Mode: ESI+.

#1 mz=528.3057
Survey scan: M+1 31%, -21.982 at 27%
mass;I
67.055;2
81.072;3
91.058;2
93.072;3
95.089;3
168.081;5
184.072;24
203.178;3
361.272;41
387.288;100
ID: Composition C27H47NO7P+; not identified further. Class: Glycerophospholipids. Retention time: 170 s.

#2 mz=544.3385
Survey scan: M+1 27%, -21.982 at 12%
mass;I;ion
86.100;3;
104.109;73;C5H14NO+
184.074;100;C5H15NO4P+
526.328;11;
544.333;77;
ID: Level 3: LPC 20:4 | C28H50NO7P | [M+H]+. The chain is known only by its carbons and double bonds. Retention time: 171 s.

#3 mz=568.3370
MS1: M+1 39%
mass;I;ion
86.100;2;
104.109;41;C5H14NO+
184.074;45;C5H15NO4P+
532.367;12;
550.379;100;
568.332;18;
ID: LPC 22:6, C30H50NO7P, [M+H]+; lysophosphatidylcholine by its class-specific fragments. Double-bond position and branching are not determined. Retention time: 171 s.

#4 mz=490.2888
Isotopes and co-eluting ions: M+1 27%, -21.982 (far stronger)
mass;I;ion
86.099;12;C5H12N+
146.981;13;
184.076;100;
285.239;9;
349.279;3;
431.216;17;C19H37NaO7P+ loss of C3H9N
450.285;4;
ID: Composition C22H46NNaO7P+; not identified further. Class: Glycerophospholipids. Retention time: 174 s.

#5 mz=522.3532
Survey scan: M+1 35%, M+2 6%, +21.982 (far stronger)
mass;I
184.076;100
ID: Composition C26H53NO7P+; not identified further. Class: Glycerophospholipids. Retention time: 165 s.

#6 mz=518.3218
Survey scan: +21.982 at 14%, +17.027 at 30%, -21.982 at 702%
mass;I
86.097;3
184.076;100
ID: Composition C24H50NNaO7P+; not identified further. Class: Glycerophospholipids. Another ion of the same compound would help confirm this. Retention time: 167 s.

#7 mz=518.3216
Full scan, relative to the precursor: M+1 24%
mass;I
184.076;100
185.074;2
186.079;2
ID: Composition C24H50NNaO7P+; not identified further. Class: Glycerophospholipids. Another ion of the same compound would help confirm this. Retention time: 172 s.

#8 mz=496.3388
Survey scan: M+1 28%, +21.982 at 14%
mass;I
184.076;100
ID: Composition C24H51NO7P+; not identified further. Class: Glycerophospholipids. Retention time: 167 s.

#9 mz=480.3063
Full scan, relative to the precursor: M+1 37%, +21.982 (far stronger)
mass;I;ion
86.096;3;C5H12N+
184.074;100;C5H15NO4P+
339.282;5;
ID: [M+H]+ of C23H46NO7P. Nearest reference: LPC 15:1; the fit is partial. Compound class: lysophosphatidylcholine. Retention time: 171 s.

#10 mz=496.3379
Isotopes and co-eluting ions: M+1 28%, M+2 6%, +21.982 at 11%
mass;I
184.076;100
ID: Composition C24H51NO7P+; not identified further. Class: Glycerophospholipids. Retention time: 167 s.

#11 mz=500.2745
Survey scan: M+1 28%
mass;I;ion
44.053;6;
67.058;5;
79.056;5;C6H7+
81.074;5;
91.056;7;C7H7+
93.071;7;C7H9+
95.087;8;C7H11+
105.070;5;C8H9+
107.086;6;C8H11+
109.104;4;
117.071;3;
119.088;9;C9H11+
121.102;5;C9H13+
129.058;6;
131.089;5;
133.101;7;C10H13+
145.101;7;C11H13+
159.118;5;C12H15+
184.074;42;C5H15NO4P+
201.164;8;C15H21+
328.261;4;
359.255;100;
ID: Composition C25H43NO7P+; not identified further. Class: Glycerophospholipids. Retention time: 171 s.

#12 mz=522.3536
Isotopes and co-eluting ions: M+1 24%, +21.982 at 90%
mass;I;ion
86.099;3;C5H12N+
104.110;76;
184.076;100;
504.340;11;
522.351;62;
ID: [M+H]+ of LPC 18:1, C26H52NO7P; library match, given at the level the spectrum supports. The chain is known only by its carbons and double bonds. Class: lysophosphatidylcholine. Retention time: 172 s.

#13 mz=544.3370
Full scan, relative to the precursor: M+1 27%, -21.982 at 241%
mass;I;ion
86.097;3;
104.109;16;C5H14NO+
184.076;100;
185.078;2;
186.079;2;
526.324;3;
544.333;17;
ID: Composition C26H52NNaO7P+; not identified further. Class: Glycerophospholipids. Another ion of the same compound would help confirm this. Retention time: 169 s.

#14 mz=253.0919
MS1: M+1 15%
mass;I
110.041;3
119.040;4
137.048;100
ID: Level 2: Deoxyinosine | C10H12N4O4 | [M+H]+ | C1(CO)OC(n2cnc3c(=O)nc[nH]c32)CC1O Stereochemistry is not determined. Belongs to Nucleosides, nucleotides, and analogues > Purine nucleosides. Retention time: 170 s.

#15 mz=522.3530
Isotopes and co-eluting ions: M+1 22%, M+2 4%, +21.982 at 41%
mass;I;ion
184.074;100;C5H15NO4P+
185.078;4;
186.079;3;
522.351;3;
ID: Composition C26H53NO7P+; not identified further. Class: Glycerophospholipids. Retention time: 169 s.

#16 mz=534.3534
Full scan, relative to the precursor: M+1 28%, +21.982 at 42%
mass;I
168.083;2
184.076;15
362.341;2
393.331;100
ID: Composition C27H53NO7P+; not identified further. Class: Glycerophospholipids. Retention time: 168 s.

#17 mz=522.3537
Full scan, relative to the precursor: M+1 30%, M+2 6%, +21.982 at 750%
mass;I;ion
184.074;100;C5H15NO4P+
ID: Composition C26H53NO7P+; not identified further. Class: Glycerophospholipids. Retention time: 165 s.

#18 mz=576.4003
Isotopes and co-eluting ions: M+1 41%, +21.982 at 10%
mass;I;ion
86.097;2;
104.109;65;C5H14NO+
184.076;100;
258.107;3;
558.383;14;
570.337;4;
576.397;70;
ID: lysophosphatidylcholine; LPC 22:2; C30H58NO7P; [M+H]+. Double-bond position and branching are not determined. Retention time: 167 s.

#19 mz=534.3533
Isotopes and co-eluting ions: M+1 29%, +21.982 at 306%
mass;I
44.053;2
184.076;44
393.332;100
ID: Composition C27H53NO7P+; not identified further. Class: Glycerophospholipids. Retention time: 167 s.

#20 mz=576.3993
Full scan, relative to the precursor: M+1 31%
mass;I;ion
104.110;57;
184.074;100;C5H15NO4P+
258.109;3;
393.334;45;
534.285;4;
558.383;14;
576.401;87;C30H59NO7P+ (precursor)
ID: [M+H]+ of LPC 22:2, C30H58NO7P; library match, given at the level the spectrum supports. Double-bond position and branching are not determined. (lysophosphatidylcholine). Retention time: 167 s.

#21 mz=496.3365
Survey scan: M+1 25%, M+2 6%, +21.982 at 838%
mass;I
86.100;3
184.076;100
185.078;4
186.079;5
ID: Composition C24H51NO7P+; not identified further. Class: Glycerophospholipids. Retention time: 171 s.

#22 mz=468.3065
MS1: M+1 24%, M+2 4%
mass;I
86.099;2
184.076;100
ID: Composition C22H47NO7P+; not identified further. Class: Glycerophospholipids. Retention time: 172 s.

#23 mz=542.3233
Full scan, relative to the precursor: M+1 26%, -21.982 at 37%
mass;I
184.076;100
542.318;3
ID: Composition C26H50NNaO7P+; not identified further. Class: Glycerophospholipids. Another ion of the same compound would help confirm this. Retention time: 169 s.

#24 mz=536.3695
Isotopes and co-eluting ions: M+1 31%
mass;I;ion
86.101;3;
104.110;90;
125.001;3;C2H6O4P+
147.064;6;
184.076;100;
221.087;3;
258.109;16;
281.049;27;
326.972;3;
415.038;10;
503.101;3;
516.302;3;
518.354;14;
536.366;61;
ID: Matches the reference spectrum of LPC 19:1: C27H54NO7P, ion [M+H]+. The chain is known only by its carbons and double bonds. (lysophosphatidylcholine). Retention time: 173 s.

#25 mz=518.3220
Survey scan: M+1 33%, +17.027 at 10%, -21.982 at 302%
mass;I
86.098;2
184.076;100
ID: Composition C24H50NNaO7P+; not identified further. Class: Glycerophospholipids. Another ion of the same compound would help confirm this. Retention time: 168 s.

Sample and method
Organism or sample type: Haliotis discus hannai
Acquired on: ABI Sciex 5600 TripleTOF
Material: hepatopancreas
Method: positive ion mode, HILIC
Treatment: 31 °C acute heat for 3 hours
Acclimation: 30 °C for 62 days
This injection: heat exposure: group H exposure to 31°C for 3hours; chromatography: HILIC; Acquity UPLC BEH Amide (100 x 2.1mm, 1.7µm)
Project: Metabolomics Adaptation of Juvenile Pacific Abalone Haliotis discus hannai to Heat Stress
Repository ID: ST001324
